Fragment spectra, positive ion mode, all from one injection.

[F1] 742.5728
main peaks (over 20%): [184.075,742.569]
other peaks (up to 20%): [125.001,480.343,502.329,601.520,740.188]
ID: Level 3: PC O-34:3 | C42H80NO7P | [M+H]+. Sum composition; the individual chains are not resolved. RT = 6.6 min.
Assigned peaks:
  502.329: C26H49NO6P+
  601.520: C39H69O4+ loss of C3H12NO3P
  742.569: C42H81NO7P+ precursor

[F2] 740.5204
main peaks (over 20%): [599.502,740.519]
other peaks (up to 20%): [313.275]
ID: Ion formula C41H75NO8P+; adduct and structure open. RT = 6.4 min.
Assigned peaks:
  313.275: C19H37O3+
  599.502: C39H67O4+ loss of C2H8NO4P
  740.519: C41H75NO8P+ precursor

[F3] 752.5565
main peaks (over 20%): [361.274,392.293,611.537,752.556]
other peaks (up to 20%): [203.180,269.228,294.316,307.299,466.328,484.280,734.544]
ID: Lipid PE O-38:5 (C43H78NO7P, [M+H]+); chains and positions are not fixed. RT = 7.4 min.
Assigned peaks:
  203.180: C15H23+
  269.228: C20H29+
  294.316: C20H40N+
  307.299: C21H39O+
  361.274: C23H37O3+
  484.280: C25H43NO6P+
  611.537: C41H71O3+ loss of C2H8NO4P
  734.544: C43H77NO6P+ loss of H2O
  752.556: C43H79NO7P+ precursor

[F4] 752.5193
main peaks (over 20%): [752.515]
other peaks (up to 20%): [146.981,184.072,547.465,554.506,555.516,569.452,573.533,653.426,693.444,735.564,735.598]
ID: C40H76NNaO8P+; most likely C40H76NO8P as [M+Na]+. No structure assigned. Likely class: Glycerophospholipids. RT = 5.7 min.
Assigned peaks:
  693.444: C37H67NaO8P+ loss of C3H9N
  752.515: C40H76NNaO8P+ precursor

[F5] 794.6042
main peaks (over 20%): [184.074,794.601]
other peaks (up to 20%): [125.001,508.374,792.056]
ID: Level 3: PC O-38:5 | C46H84NO7P | [M+H]+. Sum composition; the individual chains are not resolved. RT = 6.7 min.
Assigned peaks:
  125.001: C2H6O4P+
  184.074: C5H15NO4P+
  508.374: C26H55NO6P+
  794.601: C46H85NO7P+ precursor

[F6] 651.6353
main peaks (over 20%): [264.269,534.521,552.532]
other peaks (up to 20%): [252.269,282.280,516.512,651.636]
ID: Lipid Cer 41:2;O2 (C41H79NO3, [M+NH4]+); chains and positions are not fixed. RT = 7.2 min.
Assigned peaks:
  264.269: C18H34N+
  282.280: C18H36NO+
  534.521: C35H68NO2+ loss of C6H15NO
  651.636: C41H83N2O3+ precursor

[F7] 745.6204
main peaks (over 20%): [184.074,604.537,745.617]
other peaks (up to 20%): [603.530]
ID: [M+H]+ of SM 37:1;O2, C42H85N2O6P (rule-based lipid annotation). RT = 6.9 min.
Assigned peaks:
  184.074: C5H15NO4P+
  745.617: C42H86N2O6P+ precursor

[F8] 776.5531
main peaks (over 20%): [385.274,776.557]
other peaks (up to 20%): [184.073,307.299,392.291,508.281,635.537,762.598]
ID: Ion formula C45H79NO7P+; adduct and structure open. RT = 7.2 min.
Assigned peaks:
  184.073: C5H15NO4P+
  307.299: C21H39O+
  392.291: C20H43NO4P+
  508.281: C27H43NO6P+
  776.557: C45H79NO7P+ precursor

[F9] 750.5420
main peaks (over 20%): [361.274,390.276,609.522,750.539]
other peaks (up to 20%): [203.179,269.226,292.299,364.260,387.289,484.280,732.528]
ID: C43H77NO7P+; most likely C43H76NO7P as [M+H]+. No structure assigned. RT = 6.9 min.
Assigned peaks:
  203.179: C15H23+
  292.299: C20H38N+
  361.274: C23H37O3+
  364.260: C18H39NO4P+
  387.289: C25H39O3+
  390.276: C20H41NO4P+
  484.280: C25H43NO6P+
  732.528: C43H75NO6P+ loss of H2O
  750.539: C43H77NO7P+ precursor

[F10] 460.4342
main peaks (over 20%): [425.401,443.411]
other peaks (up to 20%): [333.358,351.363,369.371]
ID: C27H58NO4+; most likely C27H54O4 as [M+NH4]+. No structure assigned. RT = 6.4 min.
Assigned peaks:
  351.363: C24H47O+ loss of C3H11NO3
  369.371: C24H49O2+ loss of C3H9NO2
  425.401: C27H53O3+ loss of H2O + NH3
  443.411: C27H55O4+ loss of NH3

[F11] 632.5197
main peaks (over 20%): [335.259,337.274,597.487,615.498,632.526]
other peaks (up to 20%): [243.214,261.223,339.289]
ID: Fragments are those of a diacylglycerol. Mass fits DG 18:2_18:3, C39H66O5, as [M+NH4]+. RT = 7.0 min.
Assigned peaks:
  261.223: C18H29O+
  335.259: C21H35O3+
  337.274: C21H37O3+
  339.289: C21H39O3+
  597.487: C39H65O4+ loss of H2O + NH3
  615.498: C39H67O5+ loss of NH3
  632.526: C39H70NO5+ precursor

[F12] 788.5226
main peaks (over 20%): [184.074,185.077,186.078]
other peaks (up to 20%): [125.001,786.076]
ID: Formula only (level 4): ion C45H75NO8P+; adduct uncertain. RT = 6.9 min.
Assigned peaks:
  125.001: C2H6O4P+
  184.074: C5H15NO4P+

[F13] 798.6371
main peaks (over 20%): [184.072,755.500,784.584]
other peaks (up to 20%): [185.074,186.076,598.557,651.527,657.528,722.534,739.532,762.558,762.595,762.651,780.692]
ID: Lipid: PC O-38:3 (C46H88NO7P, [M+H]+). Sum composition; the individual chains are not resolved. RT = 7.2 min.
Assigned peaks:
  184.072: C5H15NO4P+
  657.528: C38H74O6P+ loss of C8H15NO
  762.595: C46H83O6P+•

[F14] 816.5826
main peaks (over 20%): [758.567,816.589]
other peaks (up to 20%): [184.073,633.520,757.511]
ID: C48H83NO7P+; most likely C48H82NO7P as [M+H]+. No structure assigned. RT = 7.3 min.
Assigned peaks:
  184.073: C5H15NO4P+
  758.567: C46H79O6P+•
  816.589: C48H83NO7P+ precursor

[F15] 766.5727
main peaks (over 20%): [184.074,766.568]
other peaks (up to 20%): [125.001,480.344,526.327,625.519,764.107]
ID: [M+H]+ of PC O-36:5, C44H80NO7P (rule-based lipid annotation). RT = 6.6 min.
Assigned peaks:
  125.001: C2H6O4P+
  184.074: C5H15NO4P+
  480.344: C24H51NO6P+
  526.327: C28H49NO6P+
  766.568: C44H81NO7P+ precursor

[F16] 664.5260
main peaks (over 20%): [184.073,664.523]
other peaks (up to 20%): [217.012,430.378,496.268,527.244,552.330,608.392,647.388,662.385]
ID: ether phosphatidylcholine; PC O-28:0; C36H74NO7P; [M+H]+. Only the total of carbons and double bonds is known. RT = 5.8 min.
Assigned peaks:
  184.073: C5H15NO4P+
  664.523: C36H75NO7P+ precursor

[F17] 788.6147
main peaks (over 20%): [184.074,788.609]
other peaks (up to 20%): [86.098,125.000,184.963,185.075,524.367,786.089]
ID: Fragments are those of a phosphatidylcholine. Mass fits PC 36:1, C44H86NO8P, as [M+H]+. Sum composition; the individual chains are not resolved. RT = 7.4 min.
Assigned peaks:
  125.000: C2H6O4P+
  184.074: C5H15NO4P+
  788.609: C44H87NO8P+ precursor

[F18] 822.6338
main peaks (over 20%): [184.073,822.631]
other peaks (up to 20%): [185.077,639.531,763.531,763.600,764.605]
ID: ether phosphatidylcholine; PC O-40:5; C48H88NO7P; [M+H]+. Only the total of carbons and double bonds is known. RT = 7.2 min.
Assigned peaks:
  184.073: C5H15NO4P+
  763.600: C46H84O6P+ loss of C2H5NO
  764.605: C46H85O6P+•
  822.631: C48H89NO7P+ precursor

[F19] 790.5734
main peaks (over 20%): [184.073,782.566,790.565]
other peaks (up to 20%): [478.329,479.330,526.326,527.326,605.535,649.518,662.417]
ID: Lipid: PC O-38:7 (C46H80NO7P, [M+H]+). RT = 6.3 min.
Assigned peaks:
  184.073: C5H15NO4P+
  478.329: C24H49NO6P+

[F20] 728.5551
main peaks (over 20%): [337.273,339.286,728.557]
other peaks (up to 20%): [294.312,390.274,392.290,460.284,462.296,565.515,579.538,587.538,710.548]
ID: C41H79NO7P+; most likely C41H78NO7P as [M+H]+. No structure assigned. Likely class: Glycerophospholipids. RT = 7.3 min.
Assigned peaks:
  337.273: C21H37O3+
  390.274: C24H38O4+•
  392.290: C20H43NO4P+
  460.284: C23H43NO6P+
  462.296: C23H45NO6P+
  579.538: C37H71O4+ loss of C4H8NO3P
  587.538: C39H71O3+ loss of C2H8NO4P
  710.548: C41H77NO6P+ loss of H2O
  728.557: C41H79NO7P+ precursor

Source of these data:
Organism: Homo sapiens
Clinical group: healthy control
Method: positive mode QTOF
Material: fasted plasma
Title: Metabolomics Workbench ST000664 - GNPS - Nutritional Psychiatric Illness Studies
